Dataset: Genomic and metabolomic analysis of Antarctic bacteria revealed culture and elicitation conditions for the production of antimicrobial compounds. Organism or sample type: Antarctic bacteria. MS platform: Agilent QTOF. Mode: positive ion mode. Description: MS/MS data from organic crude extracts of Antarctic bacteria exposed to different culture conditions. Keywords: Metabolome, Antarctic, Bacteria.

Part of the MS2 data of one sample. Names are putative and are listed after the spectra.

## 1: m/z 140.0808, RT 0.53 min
54.033 100 C3H4N+ (loss of C3H6N2O)
55.042 22
55.933 18
72.936 10
## 2: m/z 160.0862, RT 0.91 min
51.022 44 C4H3+
63.022 100 C5H3+ (loss of C4H7N3)
64.019 34 C4H2N+ (loss of C5H8N2)
74.013 26
75.023 17
76.017 21
77.042 18
89.038 54 C7H5+ (loss of C2H5N3)
90.037 14
91.041 13
## 3: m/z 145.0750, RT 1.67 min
50.015 31
51.022 100 C4H3+ (loss of C5H6N2)
52.029 22
53.022 18
63.023 48 C5H3+ (loss of C4H6N2)
64.024 41
65.039 38 C5H5+ (loss of C4H4N2)
74.015 68
75.020 57
103.047 26
## 4: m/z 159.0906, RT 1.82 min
50.015 17
51.022 31 C4H3+
52.027 12
63.022 54 C5H3+ (loss of C5H8N2)
64.030 9
75.021 11
77.037 29 C6H5+ (loss of C4H6N2)
89.037 100 C7H5+ (loss of C3H6N2)
90.044 17
102.034 11 C7H4N+ (loss of C3H7N)
## 5: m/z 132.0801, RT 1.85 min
50.014 29
51.022 66 C4H3+ (loss of C5H7N)
62.016 21
63.022 100 C5H3+ (loss of C4H7N)
64.028 33
74.014 9
76.024 8
77.039 37 C6H5+ (loss of C3H5N)
89.038 93 C7H5+ (loss of C2H5N)
90.045 8
## 6: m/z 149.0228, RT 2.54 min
50.014 100
51.023 15 C4H3+ (loss of C4H2O3)
53.000 43
62.015 34
63.024 93 C5H3+ (loss of C3H2O3)
64.029 30
66.009 38
68.020 20
73.007 22
74.017 26

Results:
1 (140.0808): Ion C6H10N3O+, likely [M+H]+ of C6H9N3O; structure open.
Ranked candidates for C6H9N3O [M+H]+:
  N#CCCNCC(O)C#N (in silico) 7%
  2-(2-azidoethyl)cyclobutan-1-one, [N-]=[N+]=NCCC1CCC1=O 4%
  something else 89%
2 (160.0862): Ion C9H10N3+, likely [M+H]+ of C9H9N3; structure open.
3 (145.0750): Ion C9H9N2+, likely [M+H]+ of C9H8N2; structure open.
4 (159.0906): Ion formula C10H11N2+; adduct and structure open.
5 (132.0801): Ion formula C9H10N+; adduct and structure open.
6 (149.0228): Ion formula C8H5O3+; adduct and structure open.
